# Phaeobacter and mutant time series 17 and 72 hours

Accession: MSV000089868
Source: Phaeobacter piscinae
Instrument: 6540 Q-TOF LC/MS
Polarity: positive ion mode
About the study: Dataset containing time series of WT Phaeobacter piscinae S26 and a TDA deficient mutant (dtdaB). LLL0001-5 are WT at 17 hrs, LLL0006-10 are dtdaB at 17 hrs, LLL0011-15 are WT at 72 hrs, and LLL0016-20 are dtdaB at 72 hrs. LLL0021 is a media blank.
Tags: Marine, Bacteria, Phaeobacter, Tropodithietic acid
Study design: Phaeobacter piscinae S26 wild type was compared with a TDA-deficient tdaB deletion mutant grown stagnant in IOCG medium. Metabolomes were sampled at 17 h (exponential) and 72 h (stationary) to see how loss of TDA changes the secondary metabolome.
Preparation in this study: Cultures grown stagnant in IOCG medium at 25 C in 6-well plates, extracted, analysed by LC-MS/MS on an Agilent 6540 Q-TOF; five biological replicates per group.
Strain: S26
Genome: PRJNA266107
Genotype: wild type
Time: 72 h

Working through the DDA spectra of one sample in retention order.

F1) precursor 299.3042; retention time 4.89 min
very strong [above 50% of base peak]: 43.0537 [C3H7+] 57.0699 [C4H9+]
strong [20-50%]: 41.0384 [C3H5+]
medium [5-20%]: 42.0337 [C2H4N+] 55.0542 [C4H7+] 67.0543 [C5H7+] 69.0701 [C5H9+] 71.0860 [C5H11+] 81.0690 [C6H9+] 82.0642 [C5H8N+]
Call: Composition C18H39N2O+; not identified further. This ion alone may not settle the call. Confidence 0.93.

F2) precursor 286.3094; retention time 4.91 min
very strong [above 50% of base peak]: 57.0697 [C4H9+]
strong [20-50%]: 43.0535 [C3H7+] 71.0851 [C5H11+] 85.1004 [C6H13+]
medium [5-20%]: 83.0849 [C6H11+] 286.3105 [C18H40NO+ (precursor)]
weak [below 5%]: 99.1173 [C7H15+]
Call: Composition C18H40NO+; not identified further. Confidence 1.00.

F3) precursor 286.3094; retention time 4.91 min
very strong [above 50% of base peak]: 43.0535 [C3H7+] 57.0697 [C4H9+]
medium [5-20%]: 41.0384 [C3H5+] 71.0851 [C5H11+]
Call: Composition C18H40NO+; not identified further. Confidence 0.93.

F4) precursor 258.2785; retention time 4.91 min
very strong [above 50% of base peak]: 57.0697 [C4H9+]
strong [20-50%]: 43.0535 [C3H7+] 71.0856 [C5H11+] 85.1006 [C6H13+]
medium [5-20%]: 41.0388 [C3H5+] 258.2804 [C16H36NO+ (precursor)]
weak [below 5%]: 132.9462 198.9383
Call: Composition C16H36NO+; not identified further. Confidence 0.99.

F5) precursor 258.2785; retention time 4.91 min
very strong [above 50% of base peak]: 43.0539 [C3H7+] 57.0697 [C4H9+]
strong [20-50%]: 41.0387 [C3H5+]
medium [5-20%]: 71.0843 [C5H11+] 238.0520
weak [below 5%]: 55.0539
Call: Composition C16H36NO+; not identified further. Confidence 0.96.

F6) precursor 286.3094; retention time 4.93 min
very strong [above 50% of base peak]: 57.0698 [C4H9+]
strong [20-50%]: 43.0535 [C3H7+] 71.0856 [C5H11+]
medium [5-20%]: 41.0383 [C3H5+] 69.0698 [C5H9+] 85.1005 [C6H13+] 286.3106 [C18H40NO+ (precursor)]
Call: Composition C18H40NO+; not identified further. Confidence 1.00.

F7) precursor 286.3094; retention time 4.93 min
very strong [above 50% of base peak]: 43.0534 [C3H7+] 57.0698 [C4H9+]
strong [20-50%]: 41.0384 [C3H5+]
medium [5-20%]: 71.0859 [C5H11+]
weak [below 5%]: 55.0542 [C4H7+]
Call: Composition C18H40NO+; not identified further. Confidence 0.93.

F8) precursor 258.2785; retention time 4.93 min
very strong [above 50% of base peak]: 57.0697 [C4H9+]
strong [20-50%]: 43.0535 [C3H7+] 71.0848 [C5H11+]
medium [5-20%]: 41.0381 [C3H5+] 85.1003 [C6H13+]
weak [below 5%]: 69.0699 169.9127 258.2802 [C16H36NO+ (precursor)]
Call: Composition C16H36NO+; not identified further. Confidence 0.99.

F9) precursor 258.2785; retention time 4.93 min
very strong [above 50% of base peak]: 41.0386 [C3H5+] 43.0535 [C3H7+] 57.0697 [C4H9+]
medium [5-20%]: 55.0539 [C4H7+] 71.0124 156.9563
weak [below 5%]: 58.0635 71.0873 86.0587
Call: Composition C16H36NO+; not identified further. Confidence 0.96.

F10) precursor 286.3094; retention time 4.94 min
very strong [above 50% of base peak]: 57.0698 [C4H9+] 71.0849 [C5H11+]
strong [20-50%]: 43.0534 [C3H7+] 85.1006 [C6H13+] 286.3094 [C18H40NO+ (precursor)]
medium [5-20%]: 83.0858 [C6H11+]
Call: Composition C18H40NO+; not identified further. Confidence 1.00.

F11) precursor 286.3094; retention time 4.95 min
very strong [above 50% of base peak]: 43.0535 [C3H7+] 57.0697 [C4H9+]
medium [5-20%]: 41.0382 [C3H5+] 71.0852 [C5H11+]
Call: Composition C18H40NO+; not identified further. Confidence 0.93.

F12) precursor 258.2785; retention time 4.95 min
very strong [above 50% of base peak]: 43.0534 [C3H7+] 57.0697 [C4H9+]
strong [20-50%]: 71.0853 [C5H11+] 85.1003 [C6H13+]
medium [5-20%]: 55.0539 [C4H7+] 69.0698 [C5H9+] 100.0766 258.2802 [C16H36NO+ (precursor)]
weak [below 5%]: 99.1141 181.9859
Call: Composition C16H36NO+; not identified further. Confidence 0.99.
